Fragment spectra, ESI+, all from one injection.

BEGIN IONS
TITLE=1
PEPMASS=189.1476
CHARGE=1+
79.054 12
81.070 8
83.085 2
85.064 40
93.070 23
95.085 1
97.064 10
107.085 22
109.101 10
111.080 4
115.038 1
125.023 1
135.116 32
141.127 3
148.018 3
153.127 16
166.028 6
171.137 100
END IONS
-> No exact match. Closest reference: gamma-Decalactone, CCCCCCC1CCC(=O)O1 ([M+H]+ 171.1380), shifted by +18.0106 (+H2O). Ion formula C10H21O3+. The link is tentative. It comes off at 3.7 min.
Peaks:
  79.054 C6H7+ (loss of C4H14O3)
  81.070 C6H9+ (loss of C4H12O3)
  83.085 C6H11+ (loss of C4H10O3)
  85.064 C5H9O+ (loss of C5H12O2)
  93.070 C7H9+ (loss of C3H12O3)
  95.085 C7H11+ (loss of C3H10O3)
  97.064 C6H9O+ (loss of C4H12O2)
  107.085 C8H11+ (loss of C2H10O3)
  109.101 C8H13+ (loss of C2H8O3)
  111.080 C7H11O+ (loss of C3H10O2)
  135.116 C10H15+ (loss of 3 H2O)
  153.127 C10H17O+ (loss of 2 H2O)
  171.137 C10H19O2+ (loss of H2O)

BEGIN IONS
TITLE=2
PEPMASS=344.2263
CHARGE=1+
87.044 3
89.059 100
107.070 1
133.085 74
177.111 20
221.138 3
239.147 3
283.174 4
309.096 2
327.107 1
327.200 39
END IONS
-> heptaethylene glycol, OCCOCCOCCOCCOCCOCCOCCO; C14H30O8, [M+NH4]+. No standard was run. It comes off at 3.3 min.
Peaks:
  89.059 C4H9O2+ (*CCOCCO)
  133.085 C6H13O3+ (*CCOCCOCCO)
  177.111 C8H17O4+ (*CCOCCOCCOCCO)
  327.200 C14H31O8+ (loss of NH3)
Chance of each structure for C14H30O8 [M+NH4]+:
  heptaethylene glycol, OCCOCCOCCOCCOCCOCCOCCO (96%)
  something else (4%)

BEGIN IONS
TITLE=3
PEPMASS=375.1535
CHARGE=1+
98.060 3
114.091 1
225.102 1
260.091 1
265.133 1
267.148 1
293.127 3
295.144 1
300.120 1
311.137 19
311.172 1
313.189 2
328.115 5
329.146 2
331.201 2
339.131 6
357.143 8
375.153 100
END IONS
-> Tentative composition C19H23N2O6+. It comes off at 3.7 min.
Peaks:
  98.060 C5H8NO+
  114.091 C6H12NO+
  225.102 C14H13N2O+ (loss of C5H10O5)
  260.091 C14H14NO4+ (loss of C5H9NO2)
  265.133 C17H17N2O+ (loss of C2H6O5)
  267.148 C17H19N2O+ (loss of C2H4O5)
  293.127 C18H17N2O2+ (loss of CH6O4)
  311.137 C18H19N2O3+ (loss of CH2O2 + H2O)
  339.131 C19H19N2O4+ (loss of 2 H2O)
  357.143 C19H21N2O5+ (loss of H2O)
  375.153 C19H23N2O6+ precursor

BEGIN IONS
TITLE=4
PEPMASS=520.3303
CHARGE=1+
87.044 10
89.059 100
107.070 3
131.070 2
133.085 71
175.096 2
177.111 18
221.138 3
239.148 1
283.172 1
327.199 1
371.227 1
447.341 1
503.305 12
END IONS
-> undecaethylene glycol, C22H46O12, [M+NH4]+, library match (level 2). SMILES C(COCCOCCO)OCCOCCOCCOCCOCCOCCOCCOCCO. (Organooxygen compounds). It comes off at 4.1 min.
Peaks:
  87.044 C4H7O2+
  89.059 C4H9O2+ (*CCOCCO)
  131.070 C6H11O3+
  133.085 C6H13O3+ (*CCOCCOCCO)
  175.096 C8H15O4+
  177.111 C8H17O4+ (*CCOCCOCCOCCO)
  221.138 C10H21O5+ (*CCOCCOCCOCCOCCO)
  503.305 C22H47O12+ (loss of NH3)

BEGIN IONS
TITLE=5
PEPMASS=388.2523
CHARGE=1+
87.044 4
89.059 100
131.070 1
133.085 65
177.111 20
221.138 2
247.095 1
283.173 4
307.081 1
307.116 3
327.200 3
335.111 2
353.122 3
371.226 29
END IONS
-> Octaethylene glycol, OCCOCCOCCOCCOCCOCCOCCOCCO; C16H34O9, [M+NH4]+. No standard was run. Likely class: Organooxygen compounds. It comes off at 3.4 min.
Peaks:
  89.059 C4H9O2+ (*CCOCCO)
  133.085 C6H13O3+ (*CCOCCOCCO)
  177.111 C8H17O4+ (*CCOCCOCCOCCO)
  371.226 C16H35O9+ (loss of NH3)
Chance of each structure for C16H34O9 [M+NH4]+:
  Octaethylene glycol, OCCOCCOCCOCCOCCOCCOCCOCCO (91%)
  something else (9%)

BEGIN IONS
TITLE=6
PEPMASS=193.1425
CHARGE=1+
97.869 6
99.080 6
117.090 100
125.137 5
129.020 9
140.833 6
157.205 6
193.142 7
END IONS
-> Ion C9H21O4+, likely [M+H]+ of C9H20O4; structure open. Likely class: Organooxygen compounds. It comes off at 3.2 min.
Peaks:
  99.080 C6H11O+ (loss of C3H10O3)
  117.090 C6H13O2+ (loss of C3H8O2)
  193.142 C9H21O4+ precursor

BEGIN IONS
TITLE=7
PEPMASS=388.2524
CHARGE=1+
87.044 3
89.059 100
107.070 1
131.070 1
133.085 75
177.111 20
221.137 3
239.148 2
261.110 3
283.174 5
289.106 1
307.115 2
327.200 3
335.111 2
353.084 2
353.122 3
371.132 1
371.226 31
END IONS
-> Octaethylene glycol, OCCOCCOCCOCCOCCOCCOCCOCCO; C16H34O9, [M+NH4]+. No standard was run. Likely class: Organooxygen compounds. It comes off at 3.4 min.
Peaks:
  89.059 C4H9O2+ (*CCOCCO)
  133.085 C6H13O3+ (*CCOCCOCCO)
  177.111 C8H17O4+ (*CCOCCOCCOCCO)
  283.174 C12H27O7+ (*OCCOCCOCCOCCOCCOCCO)
  371.226 C16H35O9+ (loss of NH3)
Chance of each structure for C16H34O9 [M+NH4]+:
  Octaethylene glycol, OCCOCCOCCOCCOCCOCCOCCOCCO (91%)
  something else (9%)

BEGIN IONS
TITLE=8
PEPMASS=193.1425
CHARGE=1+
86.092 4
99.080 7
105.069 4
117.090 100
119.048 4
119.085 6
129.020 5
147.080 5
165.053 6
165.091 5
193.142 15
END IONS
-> Ion C9H21O4+, likely [M+H]+ of C9H20O4; structure open. It comes off at 3.4 min.
Peaks:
  99.080 C6H11O+ (loss of C3H10O3)
  105.069 C8H9+ (loss of CH12O4)
  117.090 C6H13O2+ (loss of C3H8O2)
  193.142 C9H21O4+ precursor

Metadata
Source given for the study: environmental samples
Mass spectrometer: Q Exactive
Preparation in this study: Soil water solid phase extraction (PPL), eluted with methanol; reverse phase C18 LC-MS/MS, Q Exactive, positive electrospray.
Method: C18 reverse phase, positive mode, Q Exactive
Material: soil dissolved organic matter
Extract: solid phase extraction (PPL), methanol
Setting: Amazon rain-forest soil
Data set: Soil DOM
